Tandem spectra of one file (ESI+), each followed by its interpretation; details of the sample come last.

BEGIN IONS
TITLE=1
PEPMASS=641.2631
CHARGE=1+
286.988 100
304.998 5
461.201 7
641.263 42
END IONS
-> Unassigned. It comes off at 1.6 min. Collision energy 27.

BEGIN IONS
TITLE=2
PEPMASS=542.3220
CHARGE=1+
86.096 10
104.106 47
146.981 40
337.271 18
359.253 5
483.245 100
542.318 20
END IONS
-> Ion formula C26H50NNaO7P+; adduct and structure open. Class: Glycerophospholipids. Estimated probability 0.99. It comes off at 2.7 min. Collision energy 27.
Peaks: 542.318 = precursor; 483.245 = C23H41NaO7P+; 359.253 = C21H36NaO3+; 337.271 = C21H37O3+; 146.981 = C2H5NaO4P+; 104.106 = C5H14NO+; 86.096 = C5H12N+

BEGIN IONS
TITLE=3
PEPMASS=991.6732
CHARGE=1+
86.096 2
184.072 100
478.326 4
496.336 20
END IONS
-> Ion formula C48H101N2O14P2+; adduct and structure open. Class: Glycerophospholipids. Estimated probability 0.99. It comes off at 3.0 min. Collision energy 27.
Peaks: 496.336 = C24H51NO7P+; 478.326 = C24H49NO6P+; 184.072 = C5H15NO4P+

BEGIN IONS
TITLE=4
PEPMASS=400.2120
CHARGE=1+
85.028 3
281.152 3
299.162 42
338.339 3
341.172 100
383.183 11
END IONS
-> Ion formula C23H30NO5+; adduct and structure open. Estimated probability 0.97. It comes off at 2.8 min. Collision energy 27.
Peaks: 383.183 = C23H27O5+; 341.172 = C21H25O4+; 299.162 = C19H23O3+

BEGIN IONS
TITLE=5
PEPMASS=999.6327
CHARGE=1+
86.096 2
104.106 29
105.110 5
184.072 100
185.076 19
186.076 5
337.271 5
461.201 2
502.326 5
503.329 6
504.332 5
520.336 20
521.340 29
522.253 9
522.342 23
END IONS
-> Unknown. It comes off at 2.5 min. Collision energy 27.

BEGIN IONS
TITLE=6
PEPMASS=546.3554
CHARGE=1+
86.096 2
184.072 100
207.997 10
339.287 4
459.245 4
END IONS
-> Likely formula C28H52NO7P ([M+H]+, ion C28H53NO7P+). Class: Glycerophospholipids. Estimated probability 0.80. It comes off at 2.7 min. Collision energy 27.
Peaks: 339.287 = C21H39O3+; 184.072 = C5H15NO4P+

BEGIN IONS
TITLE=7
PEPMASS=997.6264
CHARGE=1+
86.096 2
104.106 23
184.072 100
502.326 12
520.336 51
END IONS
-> No annotation. It comes off at 2.6 min. Collision energy 27.

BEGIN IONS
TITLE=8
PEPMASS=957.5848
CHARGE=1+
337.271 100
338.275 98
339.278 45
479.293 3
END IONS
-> Not annotated. It comes off at 2.4 min. Collision energy 27.

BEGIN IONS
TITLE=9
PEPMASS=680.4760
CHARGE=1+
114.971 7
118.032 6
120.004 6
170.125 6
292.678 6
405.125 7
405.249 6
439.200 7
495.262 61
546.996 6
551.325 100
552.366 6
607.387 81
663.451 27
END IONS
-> Formula C40H68NO4P ([M+Na]+), rings plus double bonds: 8. No structure assigned. It comes off at 0.0 min. Collision energy 27.
Peaks: 607.387 = C36H57NaO4P+; 551.325 = C32H49NaO4P+; 495.262 = C28H41NaO4P+; 439.200 = C24H33NaO4P+

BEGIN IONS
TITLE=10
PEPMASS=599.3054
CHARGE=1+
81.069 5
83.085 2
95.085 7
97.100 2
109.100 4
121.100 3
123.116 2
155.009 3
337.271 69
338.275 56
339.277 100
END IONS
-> Not annotated. It comes off at 1.6 min. Collision energy 27.

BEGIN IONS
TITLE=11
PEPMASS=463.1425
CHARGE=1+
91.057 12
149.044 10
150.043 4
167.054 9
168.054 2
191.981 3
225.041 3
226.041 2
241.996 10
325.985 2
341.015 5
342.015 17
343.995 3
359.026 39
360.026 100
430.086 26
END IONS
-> No confident match or formula. It comes off at 0.7 min. Collision energy 27.

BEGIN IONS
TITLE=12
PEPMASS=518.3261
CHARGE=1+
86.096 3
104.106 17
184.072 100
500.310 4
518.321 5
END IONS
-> Fragments are those of a lysophosphatidylcholine. Mass fits LPC 18:3, C26H48NO7P, as [M+H]+. Double-bond position and branching are not determined. It comes off at 2.3 min. Collision energy 27.
Peaks: 518.321 = precursor; 500.310 = C26H47NO6P+; 184.072 = C5H15NO4P+; 104.106 = C5H14NO+

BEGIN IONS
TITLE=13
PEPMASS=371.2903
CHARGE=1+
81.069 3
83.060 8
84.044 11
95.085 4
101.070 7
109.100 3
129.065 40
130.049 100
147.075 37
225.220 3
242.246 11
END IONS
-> Likely formula C20H38N2O4 ([M+H]+, ion C20H39N2O4+). Class: Carboxylic acids and derivatives. Estimated probability 0.99. It comes off at 2.5 min. Collision energy 27.
Structure candidates for C20H38N2O4 [M+H]+, most likely first: 5-amino-5-oxo-2-(pentadecanoylamino)pentanoic acid, CCCCCCCCCCCCCCC(=O)NC(CCC(N)=O)C(=O)O (in silico), p=0.09; something else, p=0.91
Peaks: 242.246 = C15H32NO+; 147.075 = C5H11N2O3+; 130.049 = C5H8NO3+; 129.065 = C5H9N2O2+; 101.070 = C4H9N2O+; 95.085 = C7H11+; 84.044 = C4H6NO+; 83.060 = C4H7N2+

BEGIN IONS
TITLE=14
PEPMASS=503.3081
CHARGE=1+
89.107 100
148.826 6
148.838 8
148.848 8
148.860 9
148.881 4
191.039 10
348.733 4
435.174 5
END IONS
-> Unassigned. It comes off at 1.2 min. Collision energy 27.

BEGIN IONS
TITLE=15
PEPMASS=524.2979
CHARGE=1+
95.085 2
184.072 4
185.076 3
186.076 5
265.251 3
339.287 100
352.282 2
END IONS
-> Ion formula C24H47NO9P+; adduct and structure open. Estimated probability 1.00. It comes off at 2.4 min. Collision energy 27.
Peaks: 339.287 = C21H39O3+; 184.072 = C5H15NO4P+

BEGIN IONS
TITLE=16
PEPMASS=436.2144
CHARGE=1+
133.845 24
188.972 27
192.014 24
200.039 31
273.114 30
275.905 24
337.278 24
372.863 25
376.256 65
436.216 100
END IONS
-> Unknown. It comes off at 1.2 min. Collision energy 27.

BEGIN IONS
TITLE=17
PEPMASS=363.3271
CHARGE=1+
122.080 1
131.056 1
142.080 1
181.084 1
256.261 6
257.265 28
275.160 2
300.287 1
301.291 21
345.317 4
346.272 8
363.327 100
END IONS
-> No confident match or formula. It comes off at 1.1 min. Collision energy 27.

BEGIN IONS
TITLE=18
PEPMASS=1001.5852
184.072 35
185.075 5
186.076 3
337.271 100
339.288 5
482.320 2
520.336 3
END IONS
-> Unknown. It comes off at 2.4 min. Collision energy 27.

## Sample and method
Source: Helicoverpa armigera
Acquired on: Thermo Fusion Tribrid Orbitrap
Material: whole larvae
Method: positive mode
Medium: artificial diet
Treatment: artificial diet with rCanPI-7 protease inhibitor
Time: early response (0.5-6 h)
This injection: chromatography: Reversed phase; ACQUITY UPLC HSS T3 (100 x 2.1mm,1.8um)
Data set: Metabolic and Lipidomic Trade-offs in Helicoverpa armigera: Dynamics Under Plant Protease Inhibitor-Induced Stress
